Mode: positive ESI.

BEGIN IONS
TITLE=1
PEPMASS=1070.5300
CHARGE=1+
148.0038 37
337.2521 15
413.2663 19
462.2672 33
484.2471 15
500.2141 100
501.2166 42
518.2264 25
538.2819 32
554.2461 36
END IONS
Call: No confident match or formula. Elutes at 168 s.

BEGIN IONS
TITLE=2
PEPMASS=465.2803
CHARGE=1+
70.0654 65 C4H8N+
86.0965 70 C5H12N+
110.0712 100 C5H8N3+
120.0807 31 C8H10N+
209.1396 49 C10H17N4O+
215.1391 28 C10H19N2O3+
223.1554 80 C11H19N4O+
237.1345 42 C11H17N4O2+
251.1502 80 C12H19N4O2+
465.2738 31
END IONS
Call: C22H37N6O5+; most likely C22H36N6O5 as [M+H]+. No structure assigned. Likely class: Polypeptides. (p = 0.94). Elutes at 144 s.

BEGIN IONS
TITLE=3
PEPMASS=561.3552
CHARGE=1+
126.0219 32 C2H8NO3S+
208.0637 12 C7H14NO4S+
209.1324 15
213.1637 8 C16H21+
227.1431 14 C16H19O+
319.2417 21 C16H35N2O2S+
337.2520 47 C16H37N2O3S+
462.2670 100 C26H40NO4S+ loss of C2H13NO3
463.2703 15
480.2775 20 C26H42NO5S+ loss of C2H11NO2
END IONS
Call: C28H53N2O7S+; most likely C28H49NO7S as [M+NH4]+. No structure assigned. (p = 0.75). Elutes at 156 s.

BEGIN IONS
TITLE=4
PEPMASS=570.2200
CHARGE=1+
70.0654 12 C4H8N+
86.0964 16 C5H12N+
229.1548 9 C11H21N2O3+
253.1945 15
365.1142 12
516.1866 100 C26H21F3N9+ loss of 3 H2O
517.1875 10
534.1962 46 C26H23F3N9O+ loss of 2 H2O
552.2068 36 C26H25F3N9O2+ loss of H2O
570.2186 51 C26H27F3N9O3+ precursor
END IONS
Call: Formula only (level 4): C26H26F3N9O3, [M+H]+. Elutes at 169 s.

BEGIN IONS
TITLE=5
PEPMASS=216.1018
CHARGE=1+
128.0619 3
129.0699 11 C10H9+ loss of C3H5NO2
142.0651 6 C10H8N+ loss of C3H6O2
143.0856 58 C11H11+ loss of C2H3NO2
144.0804 3
153.0700 7 C12H9+ loss of CH5NO2
170.0965 92 C12H12N+ loss of CH2O2
171.0999 5
188.1070 9 C12H14NO+ loss of CO
216.1021 100 C13H14NO2+ precursor
END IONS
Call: C13H14NO2+; most likely C13H13NO2 as [M+H]+. No structure assigned. (p = 0.86). Elutes at 187 s.

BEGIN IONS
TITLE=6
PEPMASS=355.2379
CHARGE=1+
70.0654 3 C4H8N+
73.0286 3 C3H5O2+
89.0597 3
121.0647 62 C8H9O+
147.0804 11 C10H11O+
164.1071 3 C10H14NO+
178.1225 7 C11H16NO+
232.1566 3
233.1647 3 C14H21N2O+
355.2380 100 C22H31N2O2+ precursor
END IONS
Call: C22H31N2O2+; most likely C22H30N2O2 as [M+H]+. No structure assigned. (p = 0.96). Elutes at 178 s.

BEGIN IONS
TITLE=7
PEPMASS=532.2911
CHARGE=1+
126.0218 73 C2H8NO3S+
208.0636 26 C7H14NO4S+
209.1322 22 C16H17+
227.1429 27 C16H19O+
319.2413 27 C24H31+
335.2362 27 C24H31O+
337.2517 58 C24H33O+
462.2668 100
478.2615 15 C26H40NO5S+ loss of 3 H2O
480.2769 21
END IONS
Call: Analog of Taurocholic acid (CC(CCC(O)=NCCS(=O)(=O)O)C1CCC2C3C(O)CC4CC(O)CCC4(C)C3CC(O)C12C); mass difference +15.9949, +O. So [M+H]+ of C26H45NO8S. The formula is firmer than the structure. Elutes at 154 s.

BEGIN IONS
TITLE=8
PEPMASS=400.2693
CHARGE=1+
60.0812 25 C3H10N+
73.0287 11 C3H5O2+
85.0285 69 C4H5O2+
95.0854 11 C7H11+
119.0855 11 C9H11+
175.1481 12 C13H19+
185.1322 12 C14H17+
203.1431 12 C14H19O+
221.1536 28 C14H21O2+
400.2693 100 C21H38NO6+ precursor
END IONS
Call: Level 3: CAR 14:2;O2 | C21H37NO6 | [M+H]+. Elutes at 175 s.

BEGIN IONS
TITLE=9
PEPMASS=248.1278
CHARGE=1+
84.0808 14 C5H10N+
91.0541 8 C7H7+
103.0542 9 C8H7+
105.0334 52 C7H5O+
112.0756 77 C6H10NO+
114.0548 7 C5H8NO2+
202.1225 100 C13H16NO+ loss of CH2O2
203.1260 6
230.1174 87 C14H16NO2+ loss of H2O
248.1277 12 C14H18NO3+ precursor
END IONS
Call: C14H18NO3+; most likely C14H17NO3 as [M+H]+. No structure assigned. (p = 0.96). Elutes at 151 s.

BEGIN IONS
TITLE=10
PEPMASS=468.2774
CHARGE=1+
121.1013 25 C9H13+
126.0219 56 C2H8NO3S+
135.1166 21 C10H15+
161.1322 23 C12H17+
175.1481 21 C13H19+
201.1636 42 C15H21+
283.2418 45 C21H31+
307.2403 24
325.2523 57 C23H33O+
450.2673 100 C25H40NO4S+ loss of H2O
END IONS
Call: The ion is C25H42NO5S+. Likely class: Steroids and steroid derivatives. (p = 1.00). Elutes at 172 s.

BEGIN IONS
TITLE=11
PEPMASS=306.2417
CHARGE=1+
81.0700 8 C6H9+
95.0855 16 C7H11+
102.0550 10 C4H8NO2+
105.0698 9 C8H9+
107.0855 7 C8H11+
109.1011 15 C8H13+
123.1167 7 C9H15+
163.1482 15 C12H19+
192.1019 10 C11H14NO2+
306.2419 100 C19H32NO2+ precursor
END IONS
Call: The ion is C19H32NO2+. (p = 0.99). Elutes at 172 s.

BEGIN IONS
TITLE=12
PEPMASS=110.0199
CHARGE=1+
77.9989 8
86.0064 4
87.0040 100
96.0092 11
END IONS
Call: Unknown. Elutes at 148 s.

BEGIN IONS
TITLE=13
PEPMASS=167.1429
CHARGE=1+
69.0701 52 C5H9+ loss of C6H10O
81.0700 30 C6H9+ loss of C5H10O
83.0856 56 C6H11+ loss of C5H8O
84.9597 60
93.0698 35 C7H9+ loss of C4H10O
95.0855 23 C7H11+ loss of C4H8O
107.0855 32 C8H11+ loss of C3H8O
121.1011 22 C9H13+ loss of C2H6O
149.1325 100 C11H17+ loss of H2O
167.1430 80 C11H19O+ precursor
END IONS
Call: The ion is C11H19O+. (p = 1.00). Elutes at 180 s.

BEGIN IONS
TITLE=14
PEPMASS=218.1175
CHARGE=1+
105.0333 3 C7H5O+
112.0756 3 C6H10NO+
129.0697 2 C10H9+ loss of C3H7NO2
140.0705 29 C7H10NO2+ loss of C6H6
155.0854 2 C12H11+ loss of CH5NO2
172.1119 3 C12H14N+ loss of CH2O2
190.0497 6
200.1069 16 C13H14NO+ loss of H2O
201.0909 3 C13H13O2+ loss of NH3
218.1174 100 C13H16NO2+ precursor
END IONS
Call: C13H16NO2+; most likely C13H15NO2 as [M+H]+. No structure assigned. (p = 0.98). Elutes at 153 s.
Possible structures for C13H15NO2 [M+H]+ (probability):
- 3-benzoylazepan-2-one, O=C1NCCCCC1C(=O)c1ccccc1: 0.35
- 3-phenacylpiperidin-2-one, O=C(CC1CCCNC1=O)c1ccccc1 (in silico): 0.04
- none of these: 0.61

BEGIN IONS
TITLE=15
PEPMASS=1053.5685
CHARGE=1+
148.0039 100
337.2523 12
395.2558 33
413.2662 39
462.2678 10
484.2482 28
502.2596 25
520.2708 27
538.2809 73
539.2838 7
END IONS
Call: The ion is C52H90N2NaO14S2+. Likely class: Steroids and steroid derivatives. (p = 1.00). Elutes at 171 s.

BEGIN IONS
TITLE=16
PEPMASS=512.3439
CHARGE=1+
70.0654 54 C4H8N+
72.0810 3
86.0964 37 C5H12N+
110.0712 3
157.1335 18 C8H17N2O+
185.1283 20 C9H17N2O2+
187.1075 5 C8H15N2O3+
215.1390 100 C10H19N2O3+
216.1424 5
328.2227 5 C16H30N3O4+
END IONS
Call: C25H46N5O6+; most likely C25H45N5O6 as [M+H]+. No structure assigned. Likely class: Polypeptides. (p = 0.98). Elutes at 142 s.

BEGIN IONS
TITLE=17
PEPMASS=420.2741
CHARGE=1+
91.0543 1
93.0699 1
158.0600 2 C10H8NO+
175.0870 2
219.0767 4
318.2421 2 C20H32NO2+
374.2690 6 C23H36NO3+ loss of CH2O2
402.2640 39 C24H36NO4+ loss of H2O
403.2669 4
420.2746 100 C24H38NO5+ precursor
END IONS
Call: C24H38NO5+; most likely C24H37NO5 as [M+H]+. No structure assigned. (p = 0.95). Elutes at 188 s.

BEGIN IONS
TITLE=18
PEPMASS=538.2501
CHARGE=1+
502.2294 13 C26H26F2N9+ loss of 2 H2O
503.2329 2
520.2404 20 C26H28F2N9O+ loss of H2O
521.2435 3
538.2509 100 C26H30F2N9O2+ precursor
END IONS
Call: Ion C26H30F2N9O2+; neutral C26H29F2N9O2, RDBE 16; structure open. Elutes at 186 s.

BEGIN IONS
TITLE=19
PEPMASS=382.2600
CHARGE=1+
79.0544 20 C6H7+
81.0700 29 C6H9+
85.0285 22 C4H5O2+
91.0542 29 C7H7+
93.0698 23 C7H9+
95.0854 29 C7H11+
105.0699 24 C8H9+
119.0855 33 C9H11+
161.1325 26 C12H17+
382.2585 100 C21H36NO5+ precursor
END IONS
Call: Lipid: CAR 14:3;O (C21H35NO5, [M+H]+). Elutes at 190 s.

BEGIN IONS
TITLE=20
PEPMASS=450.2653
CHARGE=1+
107.0854 22 C8H11+
120.0807 23 C8H10N+
121.1010 27 C9H13+
126.0219 73 C2H8NO3S+
161.1323 28 C12H17+
201.1636 80 C15H21+
283.2412 64 C21H31+
307.2413 32 C23H31+
325.2520 76 C23H33O+
450.2676 100 C25H40NO4S+ precursor
END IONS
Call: The ion is C25H40NO4S+. Likely class: Steroids and steroid derivatives. (p = 0.99). Elutes at 157 s.

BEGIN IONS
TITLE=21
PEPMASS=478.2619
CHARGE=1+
126.0219 100 C2H8NO3S+
208.0637 37 C7H14NO4S+
223.1483 14 C17H19+
225.1636 18 C17H21+
248.0948 19 C10H18NO4S+
317.2260 19 C24H29+
335.2364 59 C24H31O+
353.2474 14 C24H33O2+
460.2512 36 C26H38NO4S+ loss of H2O
478.2618 34 C26H40NO5S+ precursor
END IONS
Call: The ion is C26H40NO5S+. (p = 1.00). Elutes at 154 s.

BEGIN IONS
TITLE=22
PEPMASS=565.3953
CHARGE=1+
70.0654 5 C4H8N+
116.0706 3 C5H10NO2+
127.0325 8
158.0925 9 C6H12N3O2+
175.1191 13 C6H15N4O2+
202.0644 4 C15H8N+
337.2523 3
546.2968 3
547.2984 4
565.3963 100 C30H53N4O6+ precursor
END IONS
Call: Arg-CA, CC(CCC(=O)NC(CCCNC(=N)N)C(=O)O)C1CCC2C3C(O)CC4CC(O)CCC4(C)C3CC(O)C12C or a close isomer (C30H52N4O6, [M+H]+). Likely class: Steroids and steroid derivatives. (p = 0.91). Elutes at 170 s.
Possible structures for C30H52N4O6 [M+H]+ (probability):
- Arg-CA, CC(CCC(=O)NC(CCCNC(=N)N)C(=O)O)C1CCC2C3C(O)CC4CC(O)CCC4(C)C3CC(O)C12C: 0.16
- none of these: 0.84

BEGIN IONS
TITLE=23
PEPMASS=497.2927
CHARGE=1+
107.0855 14 C8H11+
109.1011 16 C8H13+
145.1011 21 C11H13+
159.1168 22 C12H15+
213.1637 13 C16H21+
253.1948 12 C19H25+
381.3151 13
399.3257 100 C27H43O2+ loss of H2O4S
400.3287 13
417.3362 69 C27H45O3+ loss of SO3
END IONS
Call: [M+H-2H2O]+, C27H48O8S, CC(CCCC(CO)COS(=O)(=O)O)C1CCC2C3C(O)CC4CC(O)CCC4(C)C3CC(O)C12C, CARP toxin [level 2]. Class: Lipids and lipid-like molecules > Steroids and steroid derivatives. Elutes at 193 s.

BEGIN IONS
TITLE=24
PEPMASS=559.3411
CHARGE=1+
60.0812 40 C3H10N+
126.0219 37 C2H8NO3S+
201.1637 18 C15H21+
250.0739 27 C9H16NO5S+
253.1947 29 C19H25+
283.2414 100 C21H31+
307.2408 25
464.2824 27 C26H42NO4S+ loss of C2H9NO3
488.2829 65 C28H42NO4S+ loss of H9NO3
506.2935 33 C28H44NO5S+ loss of 2 H2O + NH3
END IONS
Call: C28H51N2O7S+; most likely C28H47NO7S as [M+NH4]+. No structure assigned. (p = 0.94). Elutes at 185 s.
Possible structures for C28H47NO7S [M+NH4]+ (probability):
- CC(=O)OC1CCC2(C)C(C1)CC(O)C1C2CCC2(C)C(C(C)CCC(=O)NCCS(=O)(=O)O)CCC12: 0.18
- none of these: 0.82

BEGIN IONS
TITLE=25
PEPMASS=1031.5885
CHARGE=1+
126.0218 31 C2H8NO3S+
208.0636 11 C7H14NO4S+
209.1323 14
213.1635 7 C16H21+
227.1431 15 C16H19O+
319.2415 22
337.2519 47
462.2669 100 C26H40NO4S+
480.2772 26
498.2880 9
END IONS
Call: The ion is C52H91N2O14S2+. (p = 1.00). Elutes at 156 s.
Possible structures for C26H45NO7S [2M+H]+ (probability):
- Taurocholic acid, CC(CCC(=O)NCCS(=O)(=O)O)C1CCC2C3C(O)CC4CC(O)CCC4(C)C3CC(O)C12C: 0.30
- none of these: 0.70

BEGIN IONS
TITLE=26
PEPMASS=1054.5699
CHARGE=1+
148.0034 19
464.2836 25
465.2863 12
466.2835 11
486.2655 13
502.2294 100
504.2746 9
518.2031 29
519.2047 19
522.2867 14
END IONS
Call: Unassigned. Elutes at 190 s.

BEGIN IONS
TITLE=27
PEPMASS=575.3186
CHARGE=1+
70.0654 58 C4H8N+
120.0807 83 C8H10N+
187.1076 100 C8H15N2O3+
196.1443 26 C10H18N3O+
197.1283 34 C10H17N2O2+
214.1548 46 C10H20N3O2+
224.1393 22 C11H18N3O2+
242.1497 42 C11H20N3O3+
334.1756 20 C17H24N3O4+
389.2181 41 C20H29N4O4+
END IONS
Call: C28H43N6O7+; most likely C28H42N6O7 as [M+H]+. No structure assigned. Likely class: Polypeptides. (p = 1.00). Elutes at 147 s.
Possible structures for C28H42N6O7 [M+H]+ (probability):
- CC(C)CC(NC(=O)C(N)CCC(N)=O)C(=O)NC(Cc1ccccc1)C(=O)N1CCCC1C(=O)NC(C)C(=O)O (in silico): 0.18
- CCC(C)C(NC(=O)C(N)CCC(N)=O)C(=O)NC(Cc1ccccc1)C(=O)N1CCCC1C(=O)NC(C)C(=O)O (in silico): 0.03
- none of these: 0.79

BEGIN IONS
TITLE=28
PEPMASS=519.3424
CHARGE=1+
138.1277 90 C9H16N+
152.1434 33 C10H18N+
336.2166 49 C19H30NO4+
392.2795 30 C23H38NO4+
432.3107 16 C26H42NO4+ loss of C3H5NO2
458.3264 100 C28H44NO4+ loss of CH3NO2
459.3296 12
475.3528 98 C28H47N2O4+ loss of CO2
476.3559 12
501.3318 20 C29H45N2O5+ loss of H2O
END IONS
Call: Ion formula probably C29H47N2O6+. (p = 0.80). Elutes at 192 s.

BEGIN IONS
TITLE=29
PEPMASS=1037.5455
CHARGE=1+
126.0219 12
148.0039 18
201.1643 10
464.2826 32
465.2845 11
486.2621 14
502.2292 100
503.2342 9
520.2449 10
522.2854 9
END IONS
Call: Unknown. Elutes at 189 s.

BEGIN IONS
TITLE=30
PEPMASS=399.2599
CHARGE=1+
70.0654 100 C4H8N+
85.0284 12
86.0964 74 C5H12N+
110.0712 9
116.0705 17 C5H10NO2+
143.1179 22 C7H15N2O+
155.0815 9 C7H11N2O2+
171.1128 9
229.1546 88 C11H21N2O3+
317.0650 9
END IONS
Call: Level 3: related to the [M+H]+ ion of diprotin A, CCC(C)C(N)C(=O)N1CCCC1C(=O)NC(C(=O)O)C(C)CC, with +C2H3NO (+57.0215 Da). Likely C19H34N4O5, observed as [M+H]+. The scaffold is a hypothesis. Elutes at 147 s.

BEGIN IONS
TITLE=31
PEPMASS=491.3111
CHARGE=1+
110.0964 39 C7H12N+
124.1120 15 C8H14N+
138.1277 23 C9H16N+
308.1850 13 C17H26NO4+
336.2163 22 C19H30NO4+
364.2483 28 C21H34NO4+
430.2951 100 C26H40NO4+ loss of CH3NO2
447.3215 89 C26H43N2O4+ loss of CO2
473.3016 22 C27H41N2O5+ loss of H2O
491.3127 17 C27H43N2O6+ precursor
END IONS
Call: C27H43N2O6+; most likely C27H42N2O6 as [M+H]+. No structure assigned. (p = 0.82). Elutes at 177 s.

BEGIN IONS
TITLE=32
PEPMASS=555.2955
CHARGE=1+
85.0284 3
439.3182 9
457.3288 34 C27H46NaO4+ loss of H2O4S
458.3314 5
475.3394 100 C27H48NaO5+ loss of SO3
476.3430 13
536.3226 6
537.3229 5
END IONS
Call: C27H48NaO8S+; most likely C27H48O8S as [M+Na]+. No structure assigned. Likely class: Steroids and steroid derivatives. (p = 0.98). Elutes at 193 s.

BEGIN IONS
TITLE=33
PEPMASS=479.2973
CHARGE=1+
70.0654 35 C4H8N+
72.0810 12 C4H10N+
86.0965 23 C5H12N+
110.0712 65 C5H8N3+
178.1338 31 C10H16N3+
223.1554 100 C11H19N4O+
229.1547 28 C11H21N2O3+
251.1504 92 C12H19N4O2+
367.0138 20
399.1912 29
END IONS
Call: C23H39N6O5+; most likely C23H38N6O5 as [M+H]+. No structure assigned. Likely class: Polypeptides. (p = 0.93). Elutes at 149 s.
Possible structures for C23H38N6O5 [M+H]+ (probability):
- CC(C)CC(NC(=O)C1CCCN1C(=O)C(CC(C)C)NC(=O)C(N)Cc1cnc[nH]1)C(=O)O (in silico): 0.08
- CCC(C)C(NC(=O)C1CCCN1C(=O)C(NC(=O)C(N)Cc1cnc[nH]1)C(C)CC)C(=O)O (in silico): 0.03
- CCC(C)C(NC(=O)C1CCCN1C(=O)C(CC(C)C)NC(=O)C(N)Cc1cnc[nH]1)C(=O)O (in silico): 0.03
- CCC(C)C(NC(=O)C(N)Cc1cnc[nH]1)C(=O)N1CCCC1C(=O)NC(CC(C)C)C(=O)O (in silico): 0.03
- none of these: 0.83

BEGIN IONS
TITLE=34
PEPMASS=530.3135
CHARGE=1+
138.0219 16 C3H8NO3S+
156.0325 100 C3H10NO4S+
161.1325 10 C12H17+
201.1636 15 C15H21+
215.1797 10 C16H23+
238.0742 10 C8H16NO5S+
321.2572 10 C24H33+
339.2684 20 C24H35O+
494.2932 69 C27H44NO5S+ loss of 2 H2O
495.2960 10
END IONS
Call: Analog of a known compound (CC(CCC(=O)NC(CCS(=O)(=O)O)C(=O)O)C1CCC2C3C(O)CC4CC(O)CCC4(C)C3CCC12C); mass difference -27.9949, -CO. So [M+H]+ of C27H47NO7S. Treat the relationship as a lead only. Elutes at 184 s.

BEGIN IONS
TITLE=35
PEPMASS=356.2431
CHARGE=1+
60.0812 19 C3H10N+
71.0494 26 C4H7O+
73.0286 17 C3H5O2+
81.0700 15 C6H9+
85.0284 22 C4H5O2+
93.0698 21 C7H9+
107.0854 19 C8H11+
135.1167 49 C10H15+
153.1273 19 C10H17O+
356.2431 100 C19H34NO5+ precursor
END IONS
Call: Fragments are those of a acylcarnitine. Mass fits CAR 12:2;O, C19H33NO5, as [M+H]+. Elutes at 174 s.

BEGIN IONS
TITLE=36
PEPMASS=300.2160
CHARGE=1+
60.0812 6 C3H10N+
69.0702 4 C5H9+
73.0286 4
85.0285 100 C4H5O2+
139.1116 11 C9H15O+
157.1223 5 C9H17O2+
241.1433 21 C13H21O4+ loss of C3H9N
300.2162 40 C16H30NO4+ precursor
END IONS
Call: CAR 9:1, C16H29NO4, [M+H]+; acylcarnitine by its class-specific fragments. Double-bond position and branching are not determined. Elutes at 171 s.

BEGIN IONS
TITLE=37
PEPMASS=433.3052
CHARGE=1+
138.1277 25 C9H16N+
152.1434 12 C10H18N+
250.1799 32 C15H24NO2+
306.2419 50 C19H32NO2+
344.2585 8 C22H34NO2+ loss of C3H7NO2
346.2740 18 C22H36NO2+ loss of C3H5NO2
372.2896 75 C24H38NO2+ loss of CH3NO2
389.3162 100 C24H41N2O2+ loss of CO2
390.3190 10
415.2954 31 C25H39N2O3+ loss of H2O
END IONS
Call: The ion is C25H41N2O4+. (p = 0.93). Elutes at 188 s.

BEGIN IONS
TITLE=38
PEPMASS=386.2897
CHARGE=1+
60.0812 19 C3H10N+
69.0702 12 C5H9+
81.0700 13 C6H9+
83.0856 10 C6H11+
85.0285 46 C4H5O2+
86.0965 29 C5H12N+
95.0855 42 C7H11+
109.1012 36 C8H13+
165.1639 33 C12H21+
386.2903 100 C21H40NO5+ precursor
END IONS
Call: Level 3: CAR 14:1;O | C21H39NO5 | [M+H]+. Elutes at 173 s.

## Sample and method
Source given for the study: environmental samples
Acquired on: Q Exactive
Preparation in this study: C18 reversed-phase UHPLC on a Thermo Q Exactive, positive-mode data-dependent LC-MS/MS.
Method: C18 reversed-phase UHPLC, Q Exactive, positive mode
Dataset: EMP 500 Metabolomics
MassIVE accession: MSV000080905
